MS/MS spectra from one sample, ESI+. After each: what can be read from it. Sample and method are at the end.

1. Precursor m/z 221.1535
57.0705	769	C4H9+
109.1013	597	C8H13+
111.0806	999	C7H11O+
121.0649	599	C8H9O+
137.0960	507	C9H13O+ (C5H8O lost)
161.0958	555	C11H13O+ (C3H8O lost)
165.0910	454	C10H13O2+ (C4H8 lost)
175.1479	440	C13H19+ (CH2O2 lost)
193.1585	832	C13H21O+ (CO lost)
221.1530	754	C14H21O2+ (precursor)
What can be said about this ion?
The ion is C14H21O2+. Estimated probability 1.00. RT = 12 s

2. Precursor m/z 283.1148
81.0703	458	C6H9+
84.9601	170
201.1117	42	C10H17O4+ (C2H3NaO2 lost)
223.0940	153	C10H16NaO4+ (C2H4O2 lost)
232.9272	47
236.9472	190
253.9124	51
254.9570	37
259.9644	115
283.1148	999	C12H20NaO6+ (precursor)
Annotation?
Ion C12H20NaO6+, likely [M+Na]+ of C12H20O6; structure open. Class: Carboxylic acids and derivatives. Estimated probability 0.98. RT = 254 s.
Possible structures for C12H20O6 [M+Na]+ (probability): 2,2-bis(acetyloxymethyl)butyl acetate, CCC(COC(C)=O)(COC(C)=O)COC(C)=O: 0.32 | 4,6-diacetyloxyhexyl acetate, CC(=O)OCCCC(CCOC(C)=O)OC(C)=O: 0.12 | [(2S,3R,4S)-3,4-diacetyloxy-2-methylpentyl] acetate, CC(=O)OCC(C)C(OC(C)=O)C(C)OC(C)=O: 0.04 | none of these: 0.52

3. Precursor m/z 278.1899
84.0811	112	C5H10N+
91.0546	456	C7H7+
105.0701	319	C8H9+
117.0699	346	C9H9+
191.0854	199	C15H11+ (C5H13N lost)
205.1009	107	C16H13+ (C4H11N lost)
213.9221	92
218.1085	120	C17H14+•
233.1322	287	C18H17+ (C2H7N lost)
278.1899	999	C20H24N+ (precursor)
Identity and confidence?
The ion is C20H24N+. Class: Dibenzocycloheptenes. Estimated probability 1.00. RT = 270 s

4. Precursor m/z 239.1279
57.0704	40	C4H9+
59.0498	871	C3H7O+
84.9600	80
105.0337	999	C7H5O+
159.9080	49
163.0752	663	C10H11O2+ (C3H8O2 lost)
197.9993	181
202.8640	44
216.0120	73
216.0543	56
Which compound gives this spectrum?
Ion C13H19O4+, likely [M+H]+ of C13H18O4; structure open. Estimated probability 0.95. RT = 271 s.
Possible structures for C13H18O4 [M+H]+ (probability): 2-[2-(2-methoxyethoxy)ethoxy]-1-phenylethanone, COCCOCCOCC(=O)c1ccccc1: 0.14 | 1-(2-hydroxypropoxy)propan-2-yl benzoate, CC(O)COCC(C)OC(=O)c1ccccc1: 0.09 | none of these: 0.77

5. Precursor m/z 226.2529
55.0550	117	C4H7+
57.0705	29	C4H9+
69.0705	175	C5H9+
83.0859	89	C6H11+
97.1015	50	C7H13+
100.1124	63	C6H14N+
114.1278	54	C7H16N+
184.9410	22
193.9458	80
226.2527	999	C15H32N+ (precursor)
Best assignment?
Ion C15H32N+, likely [M+H]+ of C15H31N; structure open. Estimated probability 0.94. RT = 302 s

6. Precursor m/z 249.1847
57.0706	256	C4H9+
91.0546	106	C7H7+
137.0597	120	C8H9O2+
193.1222	515	C12H17O2+ (C4H8 lost)
249.1843	999	C16H25O2+ (precursor)
Identity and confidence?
The ion is C16H25O2+. Estimated probability 1.00. RT = 386 s

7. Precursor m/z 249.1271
91.0545	999	C7H7+
105.0334	107	C7H5O+
117.0700	142	C9H9+
128.0619	94
129.0698	97	C10H9+
143.0854	117	C11H11+
193.1222	206
216.0934	104	C17H12+•
231.1164	268	C18H15+ (H2O lost)
249.1272	236	C18H17O+ (precursor)
Which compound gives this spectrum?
The ion is C18H17O+. Estimated probability 1.00. RT = 390 s

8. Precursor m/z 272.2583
57.0705	324	C4H9+
61.9086	27
62.0607	216	C2H8NO+
71.0860	180	C5H11+
72.0450	246	C3H6NO+
84.9601	57
85.1013	28	C6H13+
244.2632	494	C15H34NO+ (CO lost)
254.2474	281	C16H32NO+ (H2O lost)
272.2580	999	C16H34NO2+ (precursor)
Identity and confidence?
NAE 14:0, C16H33NO2, [M+H]+; N-acylethanolamine by its class-specific fragments. RT = 409 s

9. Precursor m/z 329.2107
157.0645	45	C11H9O+
171.0800	148	C12H11O+
187.1117	999	C13H15O+
199.1115	67	C14H15O+
213.1269	112	C15H17O+
227.1431	81	C16H19O+
269.1899	135	C19H25O+ (C2H4O2 lost)
329.2101	245	C21H29O3+ (precursor)
Identity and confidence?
The ion is C21H29O3+. Class: Prenol lipids. Estimated probability 1.00. RT = 428 s

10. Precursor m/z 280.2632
55.0549	498	C4H7+
67.0547	608	C5H7+
69.0704	639	C5H9+
81.0703	781	C6H9+
83.0860	418	C6H11+
95.0859	786	C7H11+
97.1015	331	C7H13+
245.2258	502	C18H29+ (H2O + NH3 lost)
263.2364	999	C18H31O+ (NH3 lost)
280.2634	830	C18H34NO+ (precursor)
Identity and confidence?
The ion is C18H34NO+. Class: Fatty Acyls. Estimated probability 1.00. RT = 443 s

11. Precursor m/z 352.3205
57.0706	351	C4H9+
67.0549	699	C5H7+
69.0704	215	C5H9+
81.0703	999	C6H9+
83.0862	175	C6H11+
95.0858	880	C7H11+
109.1012	408	C8H13+
123.1169	263	C9H15+
335.2932	951
352.3206	264	C22H42NO2+ (precursor)
Which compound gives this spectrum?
Ion C22H42NO2+, likely [M+NH4]+ of C22H38O2; structure open. Class: Fatty Acyls. Estimated probability 0.90. RT = 455 s

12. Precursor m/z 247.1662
56.9655	101
57.0705	45	C4H9+
71.0861	44	C5H11+
124.0870	999	C6H10N3+
131.0015	59
148.0868	45	C8H10N3+ (C4H9N3 lost)
149.0120	152
172.0279	54
194.1244	62
247.1663	41	C12H19N6+ (precursor)
What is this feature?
The ion is C12H19N6+. Estimated probability 0.94. RT = 468 s

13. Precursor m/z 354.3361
55.0549	637	C4H7+
57.0706	679	C4H9+
67.0547	600	C5H7+
69.0704	999	C5H9+
71.0861	511	C5H11+
81.0703	942	C6H9+
83.0858	746	C6H11+
95.0858	906	C7H11+
97.1017	788	C7H13+
319.2980	401
Annotation?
The ion is C22H44NO2+. Estimated probability 1.00. RT = 481 s

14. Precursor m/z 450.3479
57.0706	41	C4H9+
71.0862	43	C5H11+
92.0496	74	C6H6N+
94.0655	353	C6H8N+
119.0604	542	C7H7N2+
195.0916	483	C13H11N2+
212.1180	999	C13H14N3+
256.2628	63	C16H34NO+
450.3477	955	C29H44N3O+ (precursor)
Annotation?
Ion C29H44N3O+, likely [M+H]+ of C29H43N3O; structure open. Class: Benzene and substituted derivatives. Estimated probability 0.99. RT = 499 s.
Possible structures for C29H43N3O [M+H]+ (probability): CCCCCCCCCCCCCCCC(=O)NC(=Nc1ccccc1)Nc1ccccc1 (in silico): 0.22 | none of these: 0.78

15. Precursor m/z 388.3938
58.0658	334	C3H8N+
91.0546	995	C7H7+
296.3311	269	C20H42N+ (C7H8 lost)
388.3929	999	C27H50N+ (precursor)
Identity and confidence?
The ion is C27H50N+. Class: Benzene and substituted derivatives. Estimated probability 1.00. RT = 503 s

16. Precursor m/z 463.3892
67.0549	62	C5H7+
69.0705	63	C5H9+
81.0703	130	C6H9+
91.0548	58	C7H7+
95.0859	160	C7H11+
105.0702	104	C8H9+
192.1752	116	C13H22N+
372.3256	999	C25H42NO+ (C3H9NO2 lost)
400.3204	601	C26H42NO2+ (C2H9NO lost)
446.3622	351	C28H48NO3+ (NH3 lost)
Identity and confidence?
The ion is C28H51N2O3+. Estimated probability 0.94. RT = 512 s

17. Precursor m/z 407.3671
81.0704	278	C6H9+
95.0859	469	C7H11+
109.1014	366	C8H13+
119.0854	191	C9H11+
123.1172	252	C9H15+
159.1167	185	C12H15+
185.1322	158	C14H17+
215.1795	233	C16H23+
295.1508	208
407.3671	999	C30H47+ (precursor)
Annotation?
The ion is C30H47+. Estimated probability 0.97. RT = 518 s

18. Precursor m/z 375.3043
69.0704	454	C5H9+
83.0859	98	C6H11+
157.1009	112	C12H13+
209.1328	92	C16H17+
223.1483	92	C17H19+
235.1476	150	C18H19+
249.1630	186
250.1709	125	C19H22+•
251.1789	100	C19H23+
375.3035	999	C28H39+ (precursor)
What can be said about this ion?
The ion is C28H39+. Estimated probability 1.00. RT = 519 s

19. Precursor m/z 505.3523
117.0337	176	C8H5O+
145.0283	428	C9H5O2+
149.0595	79	C9H9O2+
177.0545	999	C10H9O3+
186.0545	65
Which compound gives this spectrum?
The ion is C30H49O6+. Class: Cinnamic acids and derivatives. Estimated probability 1.00. RT = 519 s

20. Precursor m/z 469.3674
93.0702	293	C7H9+
95.0860	365	C7H11+
107.0858	440	C8H11+
109.1013	349	C8H13+
119.0856	303	C9H11+
121.1014	345	C9H13+
133.1010	274	C10H13+
135.1167	604	C10H15+
437.3401	730	C30H45O2+ (CH4O lost)
469.3672	999	C31H49O3+ (precursor)
Best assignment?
The ion is C31H49O3+. Estimated probability 1.00. RT = 522 s

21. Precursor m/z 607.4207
89.0390	71	C7H5+
117.0335	185	C8H5O+
145.0282	456	C9H5O2+
149.0595	70	C9H9O2+
177.0545	999	C10H9O3+
186.0546	61
Which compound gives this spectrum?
The ion is C35H59O8+. Class: Cinnamic acids and derivatives. Estimated probability 0.99. RT = 530 s

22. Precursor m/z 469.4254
55.0549	346	C4H7+
57.0705	414	C4H9+
69.0705	381	C5H9+
71.0861	240	C5H11+
83.0860	267	C6H11+
95.0859	174	C7H11+
109.1012	156	C8H13+
210.1120	154
228.1230	175
469.4241	999	C29H57O4+ (precursor)
What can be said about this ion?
The ion is C29H57O4+. Class: Glycerolipids. Estimated probability 0.99. RT = 546 s

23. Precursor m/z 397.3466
57.0706	57	C4H9+
69.0704	50	C5H9+
71.0860	46	C5H11+
81.0703	119	C6H9+
83.0860	56	C6H11+
95.0859	121	C7H11+
97.1014	45	C7H13+
121.0649	999	C8H9O+
147.0805	112	C10H11O+
Best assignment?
Tentative composition C28H45O+. Estimated probability 0.81. RT = 603 s

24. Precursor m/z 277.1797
57.0706	901	C4H9+
59.0498	214	C3H7O+
119.0495	53	C8H7O+
147.0439	999	C9H7O2+
165.0544	676	C9H9O3+
179.1066	82	C11H15O2+ (C6H10O lost)
203.1070	65	C13H15O2+ (C4H10O lost)
221.1171	644	C13H17O3+ (C4H8 lost)
235.1690	502	C15H23O2+ (C2H2O lost)
277.1789	661	C17H25O3+ (precursor)
Best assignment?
The ion is C17H25O3+. Class: Cinnamic acids and derivatives. Estimated probability 1.00. RT = 606 s

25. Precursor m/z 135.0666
67.0296	135	C3H3N2+ (C3H4N2 lost)
93.0451	311	C5H5N2+ (CH2N2 lost)
94.0402	55	C4H4N3+ (C2H3N lost)
94.0529	144	C5H6N2+•
94.0655	71
95.0607	140	C5H7N2+ (CN2 lost)
108.0561	117	C5H6N3+ (HCN lost)
108.0686	131
120.0557	70
135.0664	999	C6H7N4+ (precursor)
Annotation?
Ion C6H7N4+, likely [M+H]+ of C6H6N4; structure open. Estimated probability 0.88. RT = 632 s

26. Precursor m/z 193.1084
69.9601	308
69.9643	317
109.0766	307	C6H9N2+ (C3H4N2O lost)
124.0869	315	C6H10N3+ (C3H3NO lost)
136.0881	340
150.1025	332	C8H12N3+ (HNCO lost)
151.0978	404	C7H11N4+ (C2H2O lost)
152.0816	274	C7H10N3O+ (C2H3N lost)
176.0813	643	C9H10N3O+ (NH3 lost)
193.1090	999	C9H13N4O+ (precursor)
Identity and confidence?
Tentative composition C9H13N4O+. Estimated probability 0.90. RT = 722 s

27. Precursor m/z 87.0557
59.0611	999	C2H7N2+ (CO lost)
60.0450	367	C2H6NO+ (HCN lost)
70.0657	757
87.0558	846	C3H7N2O+ (precursor)
Best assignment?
Ion C3H7N2O+, likely [M+H]+ of C3H6N2O; structure open. Class: Carboxylic acids and derivatives. Estimated probability 0.94. RT = 725 s.
Possible structures for C3H6N2O [M+H]+ (probability): N-methanimidoyl-N-methylformamide, CN(C=N)C=O: 0.36 | 3-aminoazetidin-2-one, NC1CNC1=O: 0.07 | N-(methyliminomethyl)formamide, CN=CNC=O: 0.05 | none of these: 0.52

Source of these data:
Instrument: Q Exactive Plus
Preparation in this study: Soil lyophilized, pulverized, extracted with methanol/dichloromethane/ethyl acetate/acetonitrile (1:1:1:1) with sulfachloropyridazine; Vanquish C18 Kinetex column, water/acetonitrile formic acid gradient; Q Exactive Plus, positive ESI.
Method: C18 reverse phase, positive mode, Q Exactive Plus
Run type: pooled QC
Dataset: Universtiy of Oklahoma USA soils 2019
Accession: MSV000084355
